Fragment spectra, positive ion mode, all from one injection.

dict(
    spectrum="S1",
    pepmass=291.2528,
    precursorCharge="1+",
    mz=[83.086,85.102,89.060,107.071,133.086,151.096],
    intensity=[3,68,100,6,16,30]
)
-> Assigned ions: 151.096 C6H15O4+, 85.102 C6H13+. Ion C16H35O4+, likely [M+H]+ of C16H34O4; structure open. Likely class: Organooxygen compounds. RT 1726 s.
Structure candidates for C16H34O4 [M+H]+, most likely first: 0.30 2-[2-(2-decoxyethoxy)ethoxy]ethanol, CCCCCCCCCCOCCOCCOCCO; 0.16 2-[2-[2-(8-methylnonoxy)ethoxy]ethoxy]ethanol, CC(C)CCCCCCCOCCOCCOCCO; 0.06 2-[2-[2-(7-methylnonoxy)ethoxy]ethoxy]ethanol, CCC(C)CCCCCCOCCOCCOCCO; 0.06 2-[2-[2-(3-methylnonoxy)ethoxy]ethoxy]ethanol, CCCCCCC(C)CCOCCOCCOCCO; 0.42 not listed

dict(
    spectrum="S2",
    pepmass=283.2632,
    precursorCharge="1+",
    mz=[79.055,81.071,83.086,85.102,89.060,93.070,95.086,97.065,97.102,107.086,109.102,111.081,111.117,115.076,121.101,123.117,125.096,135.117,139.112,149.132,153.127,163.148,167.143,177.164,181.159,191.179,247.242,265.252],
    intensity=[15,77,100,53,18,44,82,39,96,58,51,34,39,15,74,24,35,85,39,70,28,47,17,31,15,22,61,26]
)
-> Fragment formulas: 135.117 C10H15+, 97.102 C7H13+, 95.086 C7H11+, 83.086 C6H11+. Composition C18H35O2+; not identified further. RT 1727 s.

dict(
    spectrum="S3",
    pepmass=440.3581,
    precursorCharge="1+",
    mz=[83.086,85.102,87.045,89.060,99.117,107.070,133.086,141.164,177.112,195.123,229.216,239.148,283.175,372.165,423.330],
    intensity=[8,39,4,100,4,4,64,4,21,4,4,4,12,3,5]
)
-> Fragments: 177.112 C8H17O4+, 133.086 C6H13O3+, 89.060 C4H9O2+, 85.102 C6H13+, 83.086 C6H11+. Ion C22H50NO7+, likely [M+NH4]+ of C22H46O7; structure open. Likely class: Organooxygen compounds. RT 1732 s.
Structure candidates for C22H46O7 [M+NH4]+, most likely first: 0.45 CCCCCCCCCCOCCOCCOCCOCCOCCOCCO; 0.06 CC(C)CCCCCCCOCCOCCOCCOCCOCCOCCO; 0.49 not listed

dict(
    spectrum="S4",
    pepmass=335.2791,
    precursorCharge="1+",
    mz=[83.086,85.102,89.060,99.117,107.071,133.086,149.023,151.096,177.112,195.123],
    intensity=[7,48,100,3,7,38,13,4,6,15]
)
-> Ion C18H39O5+, likely [M+H]+ of C18H38O5; structure open. Likely class: Organooxygen compounds. RT 1735 s.
Structure candidates for C18H38O5 [M+H]+, most likely first: 0.30 2-[2-[2-(2-decoxyethoxy)ethoxy]ethoxy]ethanol, CCCCCCCCCCOCCOCCOCCOCCO; 0.07 2-[2-[2-[2-(3-methylnonoxy)ethoxy]ethoxy]ethoxy]ethanol, CCCCCCC(C)CCOCCOCCOCCOCCO; 0.06 2-[2-[2-[2-(8-methylnonoxy)ethoxy]ethoxy]ethoxy]ethanol, CC(C)CCCCCCCOCCOCCOCCOCCO; 0.03 2-[2-[2-[2-(7-methylnonoxy)ethoxy]ethoxy]ethoxy]ethanol, CCC(C)CCCCCCOCCOCCOCCOCCO; 0.54 not listed

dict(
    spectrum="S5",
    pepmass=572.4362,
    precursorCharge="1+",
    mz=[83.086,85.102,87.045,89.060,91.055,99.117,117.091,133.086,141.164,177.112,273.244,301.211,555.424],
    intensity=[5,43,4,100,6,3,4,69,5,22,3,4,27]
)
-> Fragment formulas: 133.086 C6H13O3+, 91.055 C7H7+, 89.060 C4H9O2+, 85.102 C6H13+. Ion C28H62NO10+, likely [M+NH4]+ of C28H58O10; structure open. Likely class: Organooxygen compounds. RT 1737 s.
Structure candidates for C28H58O10 [M+NH4]+, most likely first: 0.41 CCCCCCCCCCOCCOCCOCCOCCOCCOCCOCCOCCOCCO; 0.05 CC(C)CCCCCCCOCCOCCOCCOCCOCCOCCOCCOCCOCCO; 0.54 not listed

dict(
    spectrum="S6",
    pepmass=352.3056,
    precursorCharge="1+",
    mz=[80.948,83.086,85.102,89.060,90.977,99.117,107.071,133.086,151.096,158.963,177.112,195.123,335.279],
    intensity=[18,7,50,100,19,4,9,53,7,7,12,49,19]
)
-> Fragments: 195.123 C8H19O5+, 151.096 C6H15O4+, 107.071 C4H11O3+, 85.102 C6H13+. Ion C18H42NO5+, likely [M+NH4]+ of C18H38O5; structure open. Likely class: Organooxygen compounds. RT 1739 s.
Structure candidates for C18H38O5 [M+NH4]+, most likely first: 0.20 2-[2-[2-(2-decoxyethoxy)ethoxy]ethoxy]ethanol, CCCCCCCCCCOCCOCCOCCOCCO; 0.05 2-[2-[2-[2-(8-methylnonoxy)ethoxy]ethoxy]ethoxy]ethanol, CC(C)CCCCCCCOCCOCCOCCOCCO; 0.75 not listed

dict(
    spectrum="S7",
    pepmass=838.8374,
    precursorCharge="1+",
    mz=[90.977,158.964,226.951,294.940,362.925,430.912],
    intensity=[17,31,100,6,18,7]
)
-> Unassigned. RT 1741 s.

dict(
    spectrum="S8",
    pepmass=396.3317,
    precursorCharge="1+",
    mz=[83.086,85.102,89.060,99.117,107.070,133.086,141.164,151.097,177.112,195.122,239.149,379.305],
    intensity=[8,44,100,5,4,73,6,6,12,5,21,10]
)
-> Assigned ions: 177.112 C8H17O4+, 151.097 C6H15O4+, 133.086 C6H13O3+, 89.060 C4H9O2+, 85.102 C6H13+, 83.086 C6H11+. Ion C20H46NO6+, likely [M+NH4]+ of C20H42O6; structure open. Likely class: Organooxygen compounds. RT 1743 s.
Structure candidates for C20H42O6 [M+NH4]+, most likely first: 0.52 2-[2-[2-[2-(2-decoxyethoxy)ethoxy]ethoxy]ethoxy]ethanol, CCCCCCCCCCOCCOCCOCCOCCOCCO; 0.06 CCCCC(C)CCCCOCCOCCOCCOCCOCCO; 0.05 CCCCCCC(C)CCOCCOCCOCCOCCOCCO; 0.04 CC(C)CCCCCCCOCCOCCOCCOCCOCCO; 0.04 CCCCCC(C)CCCOCCOCCOCCOCCOCCO; 0.29 not listed

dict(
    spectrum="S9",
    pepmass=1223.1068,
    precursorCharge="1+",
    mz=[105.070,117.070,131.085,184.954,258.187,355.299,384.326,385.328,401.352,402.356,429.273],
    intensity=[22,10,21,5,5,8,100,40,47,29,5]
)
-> Unknown. RT 1743 s.

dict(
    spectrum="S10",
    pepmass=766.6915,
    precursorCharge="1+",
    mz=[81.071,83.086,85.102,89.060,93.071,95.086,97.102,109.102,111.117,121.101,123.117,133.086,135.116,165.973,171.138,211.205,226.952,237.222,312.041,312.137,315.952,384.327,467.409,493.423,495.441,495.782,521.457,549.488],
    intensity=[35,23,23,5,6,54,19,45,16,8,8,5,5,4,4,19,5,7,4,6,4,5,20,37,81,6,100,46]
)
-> [M+NH4]+ of TG 44:1, C47H88O6 (rule-based lipid annotation). RT 1743 s.

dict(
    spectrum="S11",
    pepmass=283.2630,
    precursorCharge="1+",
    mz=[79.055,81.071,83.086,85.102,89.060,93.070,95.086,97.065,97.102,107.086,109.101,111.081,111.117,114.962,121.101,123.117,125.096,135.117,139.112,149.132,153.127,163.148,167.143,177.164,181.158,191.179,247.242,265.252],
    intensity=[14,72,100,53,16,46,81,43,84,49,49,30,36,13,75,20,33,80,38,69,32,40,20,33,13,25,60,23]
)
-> Peaks explained: 135.117 C10H15+, 97.102 C7H13+, 95.086 C7H11+, 83.086 C6H11+. Composition C18H35O2+; not identified further. RT 1744 s.

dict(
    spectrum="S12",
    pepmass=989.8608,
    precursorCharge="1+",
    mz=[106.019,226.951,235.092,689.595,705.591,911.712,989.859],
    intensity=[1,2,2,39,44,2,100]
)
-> No confident match or formula. RT 1745 s.

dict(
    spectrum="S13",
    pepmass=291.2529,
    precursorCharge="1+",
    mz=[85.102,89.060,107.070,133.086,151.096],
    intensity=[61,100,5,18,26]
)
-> Fragments: 151.096 C6H15O4+, 107.070 C4H11O3+, 85.102 C6H13+. Ion C16H35O4+, likely [M+H]+ of C16H34O4; structure open. Likely class: Organooxygen compounds. RT 1745 s.
Structure candidates for C16H34O4 [M+H]+, most likely first: 0.30 2-[2-(2-decoxyethoxy)ethoxy]ethanol, CCCCCCCCCCOCCOCCOCCO; 0.16 2-[2-[2-(8-methylnonoxy)ethoxy]ethoxy]ethanol, CC(C)CCCCCCCOCCOCCOCCO; 0.06 2-[2-[2-(7-methylnonoxy)ethoxy]ethoxy]ethanol, CCC(C)CCCCCCOCCOCCOCCO; 0.06 2-[2-[2-(3-methylnonoxy)ethoxy]ethoxy]ethanol, CCCCCCC(C)CCOCCOCCOCCO; 0.42 not listed

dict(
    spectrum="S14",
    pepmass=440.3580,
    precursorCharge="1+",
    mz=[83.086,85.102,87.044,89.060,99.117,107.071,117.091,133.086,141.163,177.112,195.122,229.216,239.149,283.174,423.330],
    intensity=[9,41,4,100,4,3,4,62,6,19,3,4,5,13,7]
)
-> Assigned ions: 177.112 C8H17O4+, 133.086 C6H13O3+, 89.060 C4H9O2+, 85.102 C6H13+. Ion C22H50NO7+, likely [M+NH4]+ of C22H46O7; structure open. Likely class: Organooxygen compounds. RT 1750 s.
Structure candidates for C22H46O7 [M+NH4]+, most likely first: 0.45 CCCCCCCCCCOCCOCCOCCOCCOCCOCCO; 0.06 CC(C)CCCCCCCOCCOCCOCCOCCOCCOCCO; 0.49 not listed

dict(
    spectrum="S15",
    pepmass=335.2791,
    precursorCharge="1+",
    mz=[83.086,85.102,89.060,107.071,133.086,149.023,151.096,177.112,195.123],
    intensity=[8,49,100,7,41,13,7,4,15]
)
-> Assigned ions: 195.123 C8H19O5+, 107.071 C4H11O3+, 85.102 C6H13+, 83.086 C6H11+. Ion C18H39O5+, likely [M+H]+ of C18H38O5; structure open. Likely class: Organooxygen compounds. RT 1754 s.
Structure candidates for C18H38O5 [M+H]+, most likely first: 0.30 2-[2-[2-(2-decoxyethoxy)ethoxy]ethoxy]ethanol, CCCCCCCCCCOCCOCCOCCOCCO; 0.07 2-[2-[2-[2-(3-methylnonoxy)ethoxy]ethoxy]ethoxy]ethanol, CCCCCCC(C)CCOCCOCCOCCOCCO; 0.06 2-[2-[2-[2-(8-methylnonoxy)ethoxy]ethoxy]ethoxy]ethanol, CC(C)CCCCCCCOCCOCCOCCOCCO; 0.03 2-[2-[2-[2-(7-methylnonoxy)ethoxy]ethoxy]ethoxy]ethanol, CCC(C)CCCCCCOCCOCCOCCOCCO; 0.54 not listed

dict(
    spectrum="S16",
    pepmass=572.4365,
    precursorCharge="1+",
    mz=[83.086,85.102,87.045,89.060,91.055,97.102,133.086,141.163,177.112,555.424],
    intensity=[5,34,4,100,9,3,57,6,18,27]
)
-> Ion C28H62NO10+, likely [M+NH4]+ of C28H58O10; structure open. Likely class: Organooxygen compounds. RT 1755 s.
Structure candidates for C28H58O10 [M+NH4]+, most likely first: 0.41 CCCCCCCCCCOCCOCCOCCOCCOCCOCCOCCOCCOCCO; 0.05 CC(C)CCCCCCCOCCOCCOCCOCCOCCOCCOCCOCCOCCO; 0.54 not listed

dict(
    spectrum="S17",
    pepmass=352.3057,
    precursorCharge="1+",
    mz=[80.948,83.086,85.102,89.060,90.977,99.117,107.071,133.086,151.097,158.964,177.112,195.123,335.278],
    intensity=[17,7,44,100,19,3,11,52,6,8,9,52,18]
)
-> Fragment formulas: 195.123 C8H19O5+, 107.071 C4H11O3+, 85.102 C6H13+. Ion C18H42NO5+, likely [M+NH4]+ of C18H38O5; structure open. Likely class: Organooxygen compounds. RT 1757 s.
Structure candidates for C18H38O5 [M+NH4]+, most likely first: 0.20 2-[2-[2-(2-decoxyethoxy)ethoxy]ethoxy]ethanol, CCCCCCCCCCOCCOCCOCCOCCO; 0.05 2-[2-[2-[2-(8-methylnonoxy)ethoxy]ethoxy]ethoxy]ethanol, CC(C)CCCCCCCOCCOCCOCCOCCO; 0.75 not listed

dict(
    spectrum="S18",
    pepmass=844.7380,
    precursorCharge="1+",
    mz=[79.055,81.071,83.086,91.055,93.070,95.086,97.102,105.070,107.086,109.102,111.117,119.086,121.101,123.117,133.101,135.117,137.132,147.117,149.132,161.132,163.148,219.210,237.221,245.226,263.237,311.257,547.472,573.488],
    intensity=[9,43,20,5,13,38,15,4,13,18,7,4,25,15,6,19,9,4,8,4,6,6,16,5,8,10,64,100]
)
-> Level 3: TG 50:4 | C53H94O6 | [M+NH4]+. RT 1758 s.

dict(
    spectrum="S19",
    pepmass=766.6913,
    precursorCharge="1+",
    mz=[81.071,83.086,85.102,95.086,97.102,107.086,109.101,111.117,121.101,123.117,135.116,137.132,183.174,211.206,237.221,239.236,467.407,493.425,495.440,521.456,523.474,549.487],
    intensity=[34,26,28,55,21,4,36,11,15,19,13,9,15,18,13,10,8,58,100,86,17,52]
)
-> Fragment formulas: 109.101 C8H13+, 95.086 C7H11+. Level 3: TG 44:1 | C47H88O6 | [M+NH4]+. RT 1760 s.

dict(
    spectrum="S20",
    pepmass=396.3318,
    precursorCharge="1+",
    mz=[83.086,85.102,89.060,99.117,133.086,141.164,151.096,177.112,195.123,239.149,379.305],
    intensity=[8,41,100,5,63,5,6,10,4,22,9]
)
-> Peaks explained: 239.149 C10H23O6+, 177.112 C8H17O4+, 133.086 C6H13O3+, 89.060 C4H9O2+, 85.102 C6H13+, 83.086 C6H11+. Ion C20H46NO6+, likely [M+NH4]+ of C20H42O6; structure open. Likely class: Organooxygen compounds. RT 1760 s.
Structure candidates for C20H42O6 [M+NH4]+, most likely first: 0.52 2-[2-[2-[2-(2-decoxyethoxy)ethoxy]ethoxy]ethoxy]ethanol, CCCCCCCCCCOCCOCCOCCOCCOCCO; 0.06 CCCCC(C)CCCCOCCOCCOCCOCCOCCO; 0.05 CCCCCCC(C)CCOCCOCCOCCOCCOCCO; 0.04 CC(C)CCCCCCCOCCOCCOCCOCCOCCO; 0.04 CCCCCC(C)CCCOCCOCCOCCOCCOCCO; 0.29 not listed

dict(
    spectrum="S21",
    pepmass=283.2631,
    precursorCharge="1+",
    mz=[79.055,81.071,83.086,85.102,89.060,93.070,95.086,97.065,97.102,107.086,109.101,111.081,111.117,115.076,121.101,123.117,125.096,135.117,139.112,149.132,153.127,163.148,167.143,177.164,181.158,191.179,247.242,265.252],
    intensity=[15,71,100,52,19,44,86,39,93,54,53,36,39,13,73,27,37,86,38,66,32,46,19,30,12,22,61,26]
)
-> Assigned ions: 135.117 C10H15+, 97.102 C7H13+, 95.086 C7H11+, 83.086 C6H11+. Composition C18H35O2+; not identified further. RT 1762 s.

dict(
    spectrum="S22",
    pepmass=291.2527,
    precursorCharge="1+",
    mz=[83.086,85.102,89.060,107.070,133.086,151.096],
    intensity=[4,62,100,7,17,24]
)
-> Fragment formulas: 151.096 C6H15O4+, 85.102 C6H13+. Ion C16H35O4+, likely [M+H]+ of C16H34O4; structure open. Likely class: Organooxygen compounds. RT 1763 s.
Structure candidates for C16H34O4 [M+H]+, most likely first: 0.30 2-[2-(2-decoxyethoxy)ethoxy]ethanol, CCCCCCCCCCOCCOCCOCCO; 0.16 2-[2-[2-(8-methylnonoxy)ethoxy]ethoxy]ethanol, CC(C)CCCCCCCOCCOCCOCCO; 0.06 2-[2-[2-(7-methylnonoxy)ethoxy]ethoxy]ethanol, CCC(C)CCCCCCOCCOCCOCCO; 0.06 2-[2-[2-(3-methylnonoxy)ethoxy]ethoxy]ethanol, CCCCCCC(C)CCOCCOCCOCCO; 0.42 not listed

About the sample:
Organism: Homo sapiens
Instrument: Exactive (Thermo Scientific)
Preparation in this study: Lipids extracted from cells, resuspended in chloroform/methanol 2:1; Ultimate 3000 UHPLC, Accucore C18 reverse phase column, Q Exactive Orbitrap, positive ESI, m/z 250-1800.
Extract: chloroform/methanol
Material: hepatoma cells
Treatment: palmitate
Strain: HepG2
Dataset: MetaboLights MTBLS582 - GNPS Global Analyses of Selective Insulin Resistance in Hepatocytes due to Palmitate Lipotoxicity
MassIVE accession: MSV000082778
